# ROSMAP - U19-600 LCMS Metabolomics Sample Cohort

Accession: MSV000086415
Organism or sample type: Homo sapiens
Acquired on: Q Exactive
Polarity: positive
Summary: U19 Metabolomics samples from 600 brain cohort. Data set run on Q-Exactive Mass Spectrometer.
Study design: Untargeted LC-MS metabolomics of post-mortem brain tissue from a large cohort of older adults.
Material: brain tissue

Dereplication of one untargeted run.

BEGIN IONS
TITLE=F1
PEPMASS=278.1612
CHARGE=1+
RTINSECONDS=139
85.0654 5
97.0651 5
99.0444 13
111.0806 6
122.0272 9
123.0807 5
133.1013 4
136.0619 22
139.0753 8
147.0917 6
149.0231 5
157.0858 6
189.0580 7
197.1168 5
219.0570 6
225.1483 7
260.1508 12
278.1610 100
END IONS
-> Best formula C13H19N5O2 as [M+H]+; not identified further.
Annotated peaks: m/z 85.0654 C5H9O+ loss of C8H11N5O; m/z 97.0651 C6H9O+ loss of C7H11N5O; m/z 99.0444 C5H7O2+ loss of C8H13N5; m/z 111.0806 C7H11O+ loss of C6H9N5O; m/z 123.0807 C8H11O+ loss of C5H9N5O; m/z 133.1013 C10H13+ loss of C3H7N5O2; m/z 136.0619 C5H6N5+ loss of C8H14O2; m/z 139.0753 C8H11O2+ loss of C5H9N5; m/z 147.0917 C9H11N2+ loss of C4H9N3O2; m/z 197.1168 C9H15N3O2+•; m/z 225.1483 C11H19N3O2+•; m/z 260.1508 C13H18N5O+ loss of H2O; m/z 278.1610 C13H20N5O2+ precursor

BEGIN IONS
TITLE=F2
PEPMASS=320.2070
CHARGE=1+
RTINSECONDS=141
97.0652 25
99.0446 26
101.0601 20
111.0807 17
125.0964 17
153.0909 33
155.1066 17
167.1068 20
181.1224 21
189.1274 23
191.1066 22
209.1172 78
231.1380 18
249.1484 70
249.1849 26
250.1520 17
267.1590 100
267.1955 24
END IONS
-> Ion C15H30NO6+, likely [M+NH4]+ of C15H26O6; structure open. (p = 0.90).
Annotated peaks: m/z 97.0652 C6H9O+; m/z 99.0446 C5H7O2+; m/z 101.0601 C5H9O2+; m/z 111.0807 C7H11O+; m/z 125.0964 C8H13O+ loss of C7H17NO5; m/z 153.0909 C9H13O2+ loss of C6H17NO4; m/z 155.1066 C9H15O2+ loss of C6H15NO4; m/z 167.1068 C10H15O2+ loss of C5H15NO4; m/z 189.1274 C13H17O+ loss of C2H13NO5; m/z 191.1066 C12H15O2+ loss of C3H15NO4; m/z 209.1172 C12H17O3+ loss of C3H13NO3; m/z 231.1380 C15H19O2+ loss of H11NO4; m/z 249.1484 C15H21O3+ loss of H9NO3; m/z 267.1590 C15H23O4+ loss of 2 H2O + NH3

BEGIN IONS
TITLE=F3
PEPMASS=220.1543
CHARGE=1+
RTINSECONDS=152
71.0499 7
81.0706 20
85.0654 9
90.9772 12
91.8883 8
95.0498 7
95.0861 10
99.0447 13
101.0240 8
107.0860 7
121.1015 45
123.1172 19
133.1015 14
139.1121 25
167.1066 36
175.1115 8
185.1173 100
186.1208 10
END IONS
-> Ion C10H22NO4+, likely [M+NH4]+ of C10H18O4; structure open. (p = 0.92).
Annotated peaks: m/z 71.0499 C4H7O+ loss of C6H15NO3; m/z 81.0706 C6H9+ loss of C4H13NO4; m/z 85.0654 C5H9O+ loss of C5H13NO3; m/z 95.0498 C6H7O+ loss of C4H15NO3; m/z 95.0861 C7H11+ loss of C3H11NO4; m/z 99.0447 C5H7O2+ loss of C5H15NO2; m/z 101.0240 C4H5O3+ loss of C6H17NO; m/z 107.0860 C8H11+ loss of C2H11NO4; m/z 121.1015 C9H13+ loss of CH9NO4; m/z 123.1172 C9H15+ loss of CH7NO4; m/z 139.1121 C9H15O+ loss of CH7NO3; m/z 167.1066 C10H15O2+ loss of 2 H2O + NH3; m/z 185.1173 C10H17O3+ loss of H2O + NH3

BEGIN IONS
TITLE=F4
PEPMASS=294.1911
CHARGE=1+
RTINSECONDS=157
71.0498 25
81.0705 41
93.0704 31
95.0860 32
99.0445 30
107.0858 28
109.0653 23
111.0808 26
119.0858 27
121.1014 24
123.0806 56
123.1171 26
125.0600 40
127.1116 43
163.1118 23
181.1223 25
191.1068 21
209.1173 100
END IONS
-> Ion formula C13H28NO6+; adduct and structure open. (p = 0.93).
Annotated peaks: m/z 71.0498 C4H7O+; m/z 81.0705 C6H9+; m/z 93.0704 C7H9+; m/z 95.0860 C7H11+ loss of C6H17NO6; m/z 99.0445 C5H7O2+ loss of C8H21NO4; m/z 107.0858 C8H11+ loss of C5H17NO6; m/z 109.0653 C7H9O+ loss of C6H19NO5; m/z 111.0808 C7H11O+ loss of C6H17NO5; m/z 119.0858 C9H11+ loss of C4H17NO6; m/z 121.1014 C9H13+ loss of C4H15NO6; m/z 123.0806 C8H11O+ loss of C5H17NO5; m/z 123.1171 C9H15+ loss of C4H13NO6; m/z 125.0600 C7H9O2+ loss of C6H19NO4; m/z 127.1116 C8H15O+ loss of C5H13NO5; m/z 163.1118 C11H15O+ loss of C2H13NO5; m/z 181.1223 C11H17O2+ loss of C2H11NO4; m/z 191.1068 C12H15O2+ loss of CH13NO4; m/z 209.1173 C12H17O3+ loss of CH11NO3

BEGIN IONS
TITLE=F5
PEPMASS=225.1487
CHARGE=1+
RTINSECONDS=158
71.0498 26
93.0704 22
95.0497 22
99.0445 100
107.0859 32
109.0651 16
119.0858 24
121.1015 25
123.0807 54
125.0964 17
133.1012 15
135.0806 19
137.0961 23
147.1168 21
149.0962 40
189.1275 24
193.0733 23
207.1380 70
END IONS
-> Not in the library, but it fragments like 7-methylidene-10-oxo-4-propan-2-ylundec-5-enoic acid (C=C(C=CC(CCC(=O)O)C(C)C)CCC(C)=O) offset by -28.0313 = -C2H4. That gives C13H20O3 ([M+H]+). The scaffold is a hypothesis.
Annotated peaks: m/z 93.0704 C7H9+ loss of C6H12O3; m/z 95.0497 C6H7O+ loss of C7H14O2; m/z 99.0445 C5H7O2+ loss of C8H14O; m/z 107.0859 C8H11+ loss of C5H10O3; m/z 109.0651 C7H9O+ loss of C6H12O2; m/z 119.0858 C9H11+ loss of C4H10O3; m/z 121.1015 C9H13+ loss of C4H8O3; m/z 123.0807 C8H11O+ loss of C5H10O2; m/z 133.1012 C10H13+ loss of C3H8O3; m/z 137.0961 C9H13O+ loss of C4H8O2; m/z 147.1168 C11H15+ loss of C2H6O3; m/z 149.0962 C10H13O+ loss of C3H8O2; m/z 189.1275 C13H17O+ loss of 2 H2O; m/z 207.1380 C13H19O2+ loss of H2O

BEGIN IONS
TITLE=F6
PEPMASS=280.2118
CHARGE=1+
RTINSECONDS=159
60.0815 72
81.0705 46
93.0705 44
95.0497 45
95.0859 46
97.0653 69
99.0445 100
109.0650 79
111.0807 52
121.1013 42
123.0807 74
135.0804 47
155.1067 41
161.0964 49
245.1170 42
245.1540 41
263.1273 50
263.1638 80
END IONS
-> Ion formula C13H30NO5+; adduct and structure open. Another ion of the same compound would help confirm this. (p = 0.94).
Annotated peaks: m/z 60.0815 C3H10N+; m/z 81.0705 C6H9+ loss of C7H21NO5; m/z 93.0705 C7H9+ loss of C6H21NO5; m/z 95.0497 C6H7O+ loss of C7H23NO4; m/z 95.0859 C7H11+ loss of C6H19NO5; m/z 97.0653 C6H9O+ loss of C7H21NO4; m/z 99.0445 C5H7O2+ loss of C8H23NO3; m/z 109.0650 C7H9O+ loss of C6H21NO4; m/z 111.0807 C7H11O+ loss of C6H19NO4; m/z 121.1013 C9H13+ loss of C4H17NO5; m/z 123.0807 C8H11O+ loss of C5H19NO4; m/z 135.0804 C9H11O+ loss of C4H19NO4

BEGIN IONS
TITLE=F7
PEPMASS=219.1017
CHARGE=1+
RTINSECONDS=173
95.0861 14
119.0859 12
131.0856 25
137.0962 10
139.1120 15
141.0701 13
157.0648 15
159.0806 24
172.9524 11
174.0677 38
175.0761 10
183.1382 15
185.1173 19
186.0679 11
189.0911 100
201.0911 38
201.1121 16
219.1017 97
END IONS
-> Ion formula C13H15O3+; adduct and structure open. (p = 1.00).
Annotated peaks: m/z 95.0861 C7H11+ loss of C6H4O3; m/z 119.0859 C9H11+ loss of C4H4O3; m/z 131.0856 C10H11+ loss of C3H4O3; m/z 137.0962 C9H13O+ loss of C4H2O2; m/z 141.0701 C11H9+ loss of C2H6O3; m/z 157.0648 C11H9O+ loss of C2H6O2; m/z 159.0806 C11H11O+ loss of C2H4O2; m/z 174.0677 C11H10O2+•; m/z 175.0761 C11H11O2+ loss of C2H4O; m/z 186.0679 C12H10O2+•; m/z 189.0911 C12H13O2+ loss of CH2O; m/z 201.0911 C13H13O2+ loss of H2O; m/z 219.1017 C13H15O3+ precursor

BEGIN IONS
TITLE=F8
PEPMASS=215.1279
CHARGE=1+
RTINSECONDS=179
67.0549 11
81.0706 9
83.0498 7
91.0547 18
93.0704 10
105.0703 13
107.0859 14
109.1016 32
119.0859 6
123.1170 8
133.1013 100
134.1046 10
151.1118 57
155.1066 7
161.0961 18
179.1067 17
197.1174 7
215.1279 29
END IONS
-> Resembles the [M+H]+ spectrum of Dodecanedioic acid (O=C(O)CCCCCCCCCCC(=O)O, m/z 231.1591); the precursor differs by -CH4. That gives C11H18O4 ([M+H]+). The link is tentative.
Annotated peaks: m/z 67.0549 C5H7+ loss of C6H12O4; m/z 81.0706 C6H9+ loss of C5H10O4; m/z 83.0498 C5H7O+ loss of C6H12O3; m/z 91.0547 C7H7+ loss of C4H12O4; m/z 93.0704 C7H9+ loss of C4H10O4; m/z 105.0703 C8H9+ loss of C3H10O4; m/z 107.0859 C8H11+ loss of C3H8O4; m/z 109.1016 C8H13+ loss of C3H6O4; m/z 119.0859 C9H11+ loss of C2H8O4; m/z 123.1170 C9H15+ loss of C2H4O4; m/z 133.1013 C10H13+ loss of CH6O4; m/z 151.1118 C10H15O+ loss of CH2O2 + H2O; m/z 161.0961 C11H13O+ loss of 3 H2O; m/z 179.1067 C11H15O2+ loss of 2 H2O; m/z 197.1174 C11H17O3+ loss of H2O; m/z 215.1279 C11H19O4+ precursor

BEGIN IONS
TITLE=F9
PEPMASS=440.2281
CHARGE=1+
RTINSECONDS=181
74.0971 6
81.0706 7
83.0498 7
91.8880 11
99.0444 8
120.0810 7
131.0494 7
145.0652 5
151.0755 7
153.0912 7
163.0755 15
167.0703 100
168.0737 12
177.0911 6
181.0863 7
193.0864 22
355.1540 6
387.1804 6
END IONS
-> Ion C22H34NO8+, likely [M+NH4]+ of C22H30O8; structure open. (p = 0.93).
Annotated peaks: m/z 81.0706 C6H9+; m/z 83.0498 C5H7O+; m/z 99.0444 C5H7O2+; m/z 131.0494 C9H7O+; m/z 145.0652 C10H9O+; m/z 151.0755 C9H11O2+; m/z 153.0912 C9H13O2+; m/z 163.0755 C10H11O2+; m/z 167.0703 C9H11O3+; m/z 177.0911 C11H13O2+; m/z 181.0863 C10H13O3+; m/z 193.0864 C11H13O3+; m/z 355.1540 C21H23O5+ loss of CH11NO3; m/z 387.1804 C22H27O6+ loss of 2 H2O + NH3
Ranked candidates for C22H30O8 [M+NH4]+: 0.34 5,5'-Dimethoxysecoisolariciresinol, COc1cc(CC(CO)C(CO)Cc2cc(OC)c(O)c(OC)c2)cc(OC)c1O; 0.05 COc1cc(CC(O)C(O)CC(O)CCc2cc(OC)c(O)c(OC)c2)ccc1O; 0.61 other

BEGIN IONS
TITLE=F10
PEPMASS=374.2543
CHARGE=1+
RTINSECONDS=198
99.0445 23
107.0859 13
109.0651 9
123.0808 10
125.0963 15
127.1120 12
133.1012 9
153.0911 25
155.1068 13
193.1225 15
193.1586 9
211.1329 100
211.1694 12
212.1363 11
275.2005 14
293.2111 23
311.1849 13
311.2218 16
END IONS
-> Ion C19H36NO6+, likely [M+NH4]+ of C19H32O6; structure open. (p = 0.91).
Annotated peaks: m/z 99.0445 C5H7O2+; m/z 107.0859 C8H11+; m/z 109.0651 C7H9O+; m/z 123.0808 C8H11O+; m/z 125.0963 C8H13O+; m/z 127.1120 C8H15O+; m/z 133.1012 C10H13+; m/z 153.0911 C9H13O2+; m/z 155.1068 C9H15O2+; m/z 193.1225 C12H17O2+ loss of C7H19NO4; m/z 193.1586 C13H21O+ loss of C6H15NO5; m/z 211.1329 C12H19O3+ loss of C7H17NO3; m/z 211.1694 C13H23O2+ loss of C6H13NO4; m/z 275.2005 C18H27O2+ loss of CH9NO4; m/z 293.2111 C18H29O3+ loss of CH7NO3; m/z 311.2218 C18H31O4+ loss of CH5NO2

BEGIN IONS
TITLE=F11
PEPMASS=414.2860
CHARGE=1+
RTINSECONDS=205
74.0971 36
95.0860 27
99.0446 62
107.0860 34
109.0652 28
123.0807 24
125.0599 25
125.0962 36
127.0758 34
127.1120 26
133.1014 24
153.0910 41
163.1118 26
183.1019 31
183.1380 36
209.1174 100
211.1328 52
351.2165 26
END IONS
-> Ion formula C22H40NO6+; adduct and structure open. (p = 0.97).
Annotated peaks: m/z 95.0860 C7H11+; m/z 99.0446 C5H7O2+; m/z 107.0860 C8H11+; m/z 109.0652 C7H9O+; m/z 123.0807 C8H11O+; m/z 125.0599 C7H9O2+; m/z 125.0962 C8H13O+; m/z 127.0758 C7H11O2+; m/z 127.1120 C8H15O+; m/z 133.1014 C10H13+; m/z 153.0910 C9H13O2+; m/z 163.1118 C11H15O+; m/z 183.1019 C10H15O3+; m/z 183.1380 C11H19O2+; m/z 209.1174 C12H17O3+; m/z 211.1328 C12H19O3+; m/z 351.2165 C20H31O5+ loss of C2H9NO

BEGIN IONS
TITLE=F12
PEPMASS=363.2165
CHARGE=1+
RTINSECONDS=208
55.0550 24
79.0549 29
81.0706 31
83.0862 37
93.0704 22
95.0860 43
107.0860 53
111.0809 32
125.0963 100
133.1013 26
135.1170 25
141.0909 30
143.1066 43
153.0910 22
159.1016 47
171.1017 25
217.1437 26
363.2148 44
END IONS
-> Ion formula C21H31O5+; adduct and structure open. (p = 0.93).
Annotated peaks: m/z 55.0550 C4H7+; m/z 79.0549 C6H7+; m/z 81.0706 C6H9+; m/z 83.0862 C6H11+; m/z 93.0704 C7H9+; m/z 95.0860 C7H11+; m/z 107.0860 C8H11+; m/z 111.0809 C7H11O+; m/z 125.0963 C8H13O+; m/z 133.1013 C10H13+; m/z 135.1170 C10H15+; m/z 141.0909 C8H13O2+; m/z 143.1066 C8H15O2+; m/z 153.0910 C9H13O2+; m/z 159.1016 C8H15O3+; m/z 171.1017 C9H15O3+ loss of C12H16O2; m/z 217.1437 C11H21O4+ loss of C10H10O; m/z 363.2148 C21H31O5+ precursor
